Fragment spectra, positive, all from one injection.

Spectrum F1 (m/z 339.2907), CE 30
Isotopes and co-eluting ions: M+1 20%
• 81.0702:1732 C6H9+
• 83.0858:2080 C6H11+
• 95.0858:2001 C7H11+
• 97.1015:1550 C7H13+
• 107.0859:702 C8H11+
• 109.1016:1269 C8H13+
• 121.1015:1180 C9H13+
• 135.1173:1056 C10H15+
• 265.2535:752 C18H33O+
• 339.2906:9999 C21H39O3+ precursor
Annotation?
The ion is C21H39O3+. Class: Glycerolipids. Possibly formed in the source. tR 194 s.

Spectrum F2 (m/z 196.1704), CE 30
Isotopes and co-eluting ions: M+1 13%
• 81.0702:78 C6H9+
• 84.0449:98 C4H6NO+
• 95.0857:86 C7H11+
• 196.1703:9999 C12H22NO+ precursor
What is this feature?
The ion is C12H22NO+. tR 195 s.

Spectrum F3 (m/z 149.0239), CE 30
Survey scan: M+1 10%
• 93.0336:303 C6H5O+
• 105.0337:71
• 111.0444:281
• 121.0291:2445 C7H5O2+
• 121.0397:432
• 149.0239:9999 C8H5O3+ precursor
Best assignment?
The ion is C8H5O3+. Possibly formed in the source. tR 195 s.

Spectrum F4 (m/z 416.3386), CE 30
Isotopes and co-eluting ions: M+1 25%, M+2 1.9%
• 83.0857:230
• 95.0857:266
• 97.1015:222
• 117.0550:9999 C5H9O3+
• 119.0861:209
• 120.0892:157
• 135.1168:145
• 265.2537:193
• 339.2909:4394 C21H39O3+
• 381.3031:816
Annotation?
The ion is C23H46NO5+. Class: Glycerolipids. tR 196 s.

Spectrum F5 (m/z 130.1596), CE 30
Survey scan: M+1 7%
• 74.0968:433 C4H12N+
• 86.0968:138
• 88.1124:7900 C5H14N+
• 130.1595:9999 C8H20N+ precursor
Annotation?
The ion is C8H20N+. Class: Organonitrogen compounds. tR 196 s.

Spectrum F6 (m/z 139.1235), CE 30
• 78.8941:175
• 83.0603:209 C4H7N2+
• 98.0962:230 C6H12N+
• 106.9603:152
• 110.0842:837
• 111.0924:219 C6H11N2+
• 139.1234:9999 C8H15N2+ precursor
Identity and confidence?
The ion is C8H15N2+. tR 197 s.

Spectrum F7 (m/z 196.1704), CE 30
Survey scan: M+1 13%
• 81.0699:64 C6H9+
• 84.0447:92 C4H6NO+
• 95.0858:92 C7H11+
• 196.1703:9999 C12H22NO+ precursor
Which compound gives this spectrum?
The ion is C12H22NO+. tR 197 s.

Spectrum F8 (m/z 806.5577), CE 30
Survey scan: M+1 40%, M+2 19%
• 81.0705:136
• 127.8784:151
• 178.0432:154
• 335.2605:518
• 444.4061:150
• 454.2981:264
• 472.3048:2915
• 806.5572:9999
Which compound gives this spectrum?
Not annotated. tR 198 s.

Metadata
Source: Homo sapiens
Acquired on: Thermo Q Exactive Plus Orbitrap
Sample: material: jejunum lumen supernatant; time: time point 5; method: CSH, positive mode; factor: Time point 5
Title: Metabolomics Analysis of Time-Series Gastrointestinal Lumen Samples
